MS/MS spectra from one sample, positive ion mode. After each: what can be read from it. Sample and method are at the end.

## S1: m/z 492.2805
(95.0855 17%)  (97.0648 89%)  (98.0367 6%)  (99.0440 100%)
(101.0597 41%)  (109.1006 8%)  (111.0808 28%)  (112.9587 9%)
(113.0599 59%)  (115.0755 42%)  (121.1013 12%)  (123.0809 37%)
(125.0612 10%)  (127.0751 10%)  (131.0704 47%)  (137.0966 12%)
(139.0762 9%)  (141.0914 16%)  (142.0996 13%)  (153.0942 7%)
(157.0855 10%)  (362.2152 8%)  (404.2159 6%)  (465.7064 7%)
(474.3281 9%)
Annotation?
Ion formula C23H42NO10+; adduct and structure open. Estimated probability 0.95. It comes off at 4.8 min.
Assigned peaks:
- 157.0855 = C8H13O3+
- 141.0914 = C8H13O2+
- 139.0762 = C8H11O2+
- 137.0966 = C9H13O+
- 131.0704 = C6H11O3+
- 127.0751 = C7H11O2+
- 123.0809 = C8H11O+
- 121.1013 = C9H13+
- 115.0755 = C6H11O2+
- 113.0599 = C6H9O2+
- 111.0808 = C7H11O+
- 109.1006 = C8H13+
- 101.0597 = C5H9O2+
- 99.0440 = C5H7O2+
- 97.0648 = C6H9O+
- 95.0855 = C7H11+

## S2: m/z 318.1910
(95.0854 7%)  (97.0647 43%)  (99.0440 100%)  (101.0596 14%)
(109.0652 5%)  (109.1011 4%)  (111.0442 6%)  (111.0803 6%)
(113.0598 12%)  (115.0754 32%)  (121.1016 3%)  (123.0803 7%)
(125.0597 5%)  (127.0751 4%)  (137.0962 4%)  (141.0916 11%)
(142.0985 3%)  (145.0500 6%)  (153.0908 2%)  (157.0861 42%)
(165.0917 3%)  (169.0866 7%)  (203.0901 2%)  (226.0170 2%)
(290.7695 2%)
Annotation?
Ion formula C15H28NO6+; adduct and structure open. Estimated probability 0.98. It comes off at 4.4 min.
Assigned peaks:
- 169.0866 = C9H13O3+
- 157.0861 = C8H13O3+
- 145.0500 = C6H9O4+
- 141.0916 = C8H13O2+
- 137.0962 = C9H13O+
- 127.0751 = C7H11O2+
- 125.0597 = C7H9O2+
- 123.0803 = C8H11O+
- 115.0754 = C6H11O2+
- 113.0598 = C6H9O2+
- 111.0803 = C7H11O+
- 111.0442 = C6H7O2+
- 109.0652 = C7H9O+
- 101.0596 = C5H9O2+
- 99.0440 = C5H7O2+
- 97.0647 = C6H9O+
- 95.0854 = C7H11+

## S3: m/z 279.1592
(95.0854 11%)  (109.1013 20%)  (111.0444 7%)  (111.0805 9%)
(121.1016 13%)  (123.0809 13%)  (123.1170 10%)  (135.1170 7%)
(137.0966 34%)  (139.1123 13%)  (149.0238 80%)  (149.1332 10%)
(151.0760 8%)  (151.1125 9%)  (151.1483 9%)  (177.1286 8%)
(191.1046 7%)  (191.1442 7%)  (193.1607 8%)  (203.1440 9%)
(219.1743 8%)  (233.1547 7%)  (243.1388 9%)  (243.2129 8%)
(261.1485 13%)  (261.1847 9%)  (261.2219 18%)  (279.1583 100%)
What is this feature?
C16H23O4+; most likely C16H22O4 as [M+H]+. No structure assigned. Class: Benzene and substituted derivatives. Estimated probability 0.90. It comes off at 4.7 min.
Assigned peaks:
- 279.1583 = C16H23O4+ precursor
- 261.1485 = C16H21O3+ (H2O lost)
- 243.1388 = C16H19O2+ (2 H2O lost)
- 233.1547 = C15H21O2+ (CH2O2 lost)
- 203.1440 = C14H19O+ (C2H4O3 lost)
- 191.1442 = C13H19O+ (C3H4O3 lost)
- 177.1286 = C12H17O+
- 151.1483 = C11H19+
- 151.1125 = C10H15O+
- 151.0760 = C9H11O2+
- 149.1332 = C11H17+
- 149.0238 = C8H5O3+
- 139.1123 = C9H15O+
- 137.0966 = C9H13O+
- 135.1170 = C10H15+
- 123.1170 = C9H15+
- 123.0809 = C8H11O+
- 121.1016 = C9H13+
- 111.0805 = C7H11O+
- 111.0444 = C6H7O2+
- 109.1013 = C8H13+
- 95.0854 = C7H11+
Possible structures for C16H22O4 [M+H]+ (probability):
- 0.30 Dibutyl phthalate, CCCCOC(=O)c1ccccc1C(=O)OCCCC
- 0.07 Diisobutyl phthalate, CC(C)COC(=O)c1ccccc1C(=O)OCC(C)C
- 0.06 MEHP, CCCCC(CC)COC(=O)c1ccccc1C(=O)O
- 0.05 Octyl hydrogen phthalate, CCCCCCCCOC(=O)c1ccccc1C(=O)O
- 0.52 none of these

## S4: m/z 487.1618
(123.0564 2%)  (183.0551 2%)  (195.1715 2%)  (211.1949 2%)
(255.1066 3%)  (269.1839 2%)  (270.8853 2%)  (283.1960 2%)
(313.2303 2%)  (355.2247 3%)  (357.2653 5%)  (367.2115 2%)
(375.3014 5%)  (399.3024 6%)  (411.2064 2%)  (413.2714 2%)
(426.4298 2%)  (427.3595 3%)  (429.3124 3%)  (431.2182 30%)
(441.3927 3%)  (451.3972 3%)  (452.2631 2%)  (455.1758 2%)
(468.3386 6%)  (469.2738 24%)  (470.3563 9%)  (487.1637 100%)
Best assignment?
Unknown. It comes off at 4.5 min.

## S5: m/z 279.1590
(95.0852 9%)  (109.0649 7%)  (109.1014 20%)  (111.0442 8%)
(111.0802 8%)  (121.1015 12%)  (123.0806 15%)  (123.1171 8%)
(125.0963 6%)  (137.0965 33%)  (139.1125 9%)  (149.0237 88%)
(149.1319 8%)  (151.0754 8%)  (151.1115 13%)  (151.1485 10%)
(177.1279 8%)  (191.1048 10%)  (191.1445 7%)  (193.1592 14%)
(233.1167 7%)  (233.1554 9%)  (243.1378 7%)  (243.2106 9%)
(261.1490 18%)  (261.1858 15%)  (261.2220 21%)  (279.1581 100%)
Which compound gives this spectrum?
C16H23O4+; most likely C16H22O4 as [M+H]+. No structure assigned. Estimated probability 0.89. It comes off at 4.6 min.
Assigned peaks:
- 279.1581 = C16H23O4+ precursor
- 261.1490 = C16H21O3+ (H2O lost)
- 243.1378 = C16H19O2+ (2 H2O lost)
- 233.1167 = C14H17O3+ (C2H6O lost)
- 193.1592 = C13H21O+ (C3H2O3 lost)
- 177.1279 = C12H17O+
- 151.1485 = C11H19+
- 151.1115 = C10H15O+
- 151.0754 = C9H11O2+
- 149.1319 = C11H17+
- 149.0237 = C8H5O3+
- 139.1125 = C9H15O+
- 137.0965 = C9H13O+
- 125.0963 = C8H13O+
- 123.1171 = C9H15+
- 123.0806 = C8H11O+
- 121.1015 = C9H13+
- 111.0802 = C7H11O+
- 111.0442 = C6H7O2+
- 109.1014 = C8H13+
- 109.0649 = C7H9O+
- 95.0852 = C7H11+
Possible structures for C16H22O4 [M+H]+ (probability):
- 0.30 Dibutyl phthalate, CCCCOC(=O)c1ccccc1C(=O)OCCCC
- 0.07 Diisobutyl phthalate, CC(C)COC(=O)c1ccccc1C(=O)OCC(C)C
- 0.06 MEHP, CCCCC(CC)COC(=O)c1ccccc1C(=O)O
- 0.05 Octyl hydrogen phthalate, CCCCCCCCOC(=O)c1ccccc1C(=O)O
- 0.52 none of these

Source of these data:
Organism or sample type: Homo sapiens
Mass spectrometer: LTQ Orbitrap Velos
Material: hepatocarcinoma cell line cells
Time: 0 h
Method: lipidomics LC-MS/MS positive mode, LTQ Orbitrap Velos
Treatment: Ebola virus infection
Extract: chloroform/methanol lipid phase (MPLEx)
Study: Hepatocarcinoma cell line Lipidome response to Ebola (GNPS)
